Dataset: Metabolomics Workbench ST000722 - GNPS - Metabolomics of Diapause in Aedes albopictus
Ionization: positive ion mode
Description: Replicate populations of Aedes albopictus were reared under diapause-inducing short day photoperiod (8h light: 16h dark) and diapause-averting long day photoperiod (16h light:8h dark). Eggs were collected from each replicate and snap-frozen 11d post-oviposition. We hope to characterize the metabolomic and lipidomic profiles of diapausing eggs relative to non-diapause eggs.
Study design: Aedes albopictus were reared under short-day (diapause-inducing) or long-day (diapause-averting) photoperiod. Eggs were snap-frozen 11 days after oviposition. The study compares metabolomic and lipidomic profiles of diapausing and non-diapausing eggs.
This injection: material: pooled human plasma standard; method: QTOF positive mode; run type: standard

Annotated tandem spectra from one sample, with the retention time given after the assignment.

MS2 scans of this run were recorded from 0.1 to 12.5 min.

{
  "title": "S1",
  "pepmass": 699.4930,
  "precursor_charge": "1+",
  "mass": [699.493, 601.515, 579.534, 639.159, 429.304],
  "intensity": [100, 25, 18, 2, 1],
  "label": ["precursor", "C37H70NaO4+ (H3PO4 lost)", "C35H72NaO4+ (C2HO4P lost)", "", ""]
}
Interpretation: C37H73NaO8P+; most likely C37H73O8P as [M+Na]+. No structure assigned. Likely class: Glycerophospholipids. Retention 12.5 min.

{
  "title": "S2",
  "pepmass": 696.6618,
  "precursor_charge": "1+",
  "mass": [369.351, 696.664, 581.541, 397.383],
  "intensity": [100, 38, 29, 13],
  "label": ["C27H45+", "precursor", "", "C29H49+"]
}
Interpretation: Lipid: CE 20:1 (C47H82O2, [M+NH4]+). Retention 11.2 min.

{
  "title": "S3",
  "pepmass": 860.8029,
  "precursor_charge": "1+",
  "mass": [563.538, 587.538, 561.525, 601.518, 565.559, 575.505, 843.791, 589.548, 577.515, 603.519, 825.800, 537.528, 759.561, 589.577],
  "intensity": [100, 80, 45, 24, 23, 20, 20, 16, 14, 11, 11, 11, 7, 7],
  "label": ["C37H71O3+", "C39H71O3+", "C37H69O3+", "", "", "C37H67O4+", "", "", "C37H69O4+", "C38H69NO4+•", "", "", "", ""]
}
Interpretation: C55H106NO5+; most likely C55H102O5 as [M+NH4]+. No structure assigned. Likely class: Glycerolipids. Retention 10.8 min.

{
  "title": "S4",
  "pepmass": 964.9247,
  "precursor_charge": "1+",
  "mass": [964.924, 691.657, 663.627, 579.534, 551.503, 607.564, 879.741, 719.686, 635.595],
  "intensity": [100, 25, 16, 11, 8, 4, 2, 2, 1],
  "label": ["precursor", "C45H87O4+", "C43H83O4+", "C37H71O4+", "C35H67O4+", "C39H75O4+", "", "C47H91O4+", "C41H79O4+"]
}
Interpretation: Lipid: TG 58:0 (C61H118O6, [M+NH4]+). Retention 11.8 min.

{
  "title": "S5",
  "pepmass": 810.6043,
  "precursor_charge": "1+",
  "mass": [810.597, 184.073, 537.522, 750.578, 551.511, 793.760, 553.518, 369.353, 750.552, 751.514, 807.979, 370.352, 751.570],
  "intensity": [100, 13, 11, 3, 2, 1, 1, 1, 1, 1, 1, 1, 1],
  "label": ["precursor", "C5H15NO4P+", "C35H69O3+", "C44H81NO6P+ (C2H4O2 lost)", "", "", "C35H69O4+", "C27H45+", "", "", "", "", ""]
}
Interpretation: [M+H]+ of PC 38:4, C46H84NO8P (rule-based lipid annotation). Only the total of carbons and double bonds is known. Retention 10.8 min.

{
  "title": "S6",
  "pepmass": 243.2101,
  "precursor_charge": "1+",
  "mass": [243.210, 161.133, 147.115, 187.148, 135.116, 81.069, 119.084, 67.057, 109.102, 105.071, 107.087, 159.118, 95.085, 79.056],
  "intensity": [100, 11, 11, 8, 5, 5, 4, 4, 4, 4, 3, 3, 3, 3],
  "label": ["precursor", "C12H17+ (C6H10 lost)", "", "C14H19+ (C4H8 lost)", "C10H15+ (C8H12 lost)", "C6H9+ (C12H18 lost)", "", "", "C8H13+ (C10H14 lost)", "", "", "C12H15+ (C6H12 lost)", "C7H11+ (C11H16 lost)", ""]
}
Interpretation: Composition C18H27+; not identified further. Retention 10.9 min.

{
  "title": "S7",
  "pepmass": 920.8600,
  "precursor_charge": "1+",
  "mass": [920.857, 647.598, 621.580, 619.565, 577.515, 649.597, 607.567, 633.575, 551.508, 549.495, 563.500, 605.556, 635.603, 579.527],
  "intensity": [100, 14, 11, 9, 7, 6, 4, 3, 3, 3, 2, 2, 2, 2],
  "label": ["precursor", "C42H79O4+", "C40H77O4+", "C40H75O4+", "C37H69O4+", "", "C39H75O4+", "", "", "", "C36H67O4+", "", "", ""]
}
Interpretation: Composition C58H114NO6+; not identified further. Likely class: Glycerolipids. Retention 11.2 min.

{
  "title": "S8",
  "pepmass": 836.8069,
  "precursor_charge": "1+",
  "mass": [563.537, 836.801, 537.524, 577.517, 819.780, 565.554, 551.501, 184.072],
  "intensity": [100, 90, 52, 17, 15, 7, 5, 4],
  "label": ["C37H71O3+", "precursor", "C35H69O3+", "", "C53H103O5+ (NH3 lost)", "C37H73O3+", "C35H67O4+", ""]
}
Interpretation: Best ion formula, uncertain: C53H106NO5+. Retention 11.0 min.
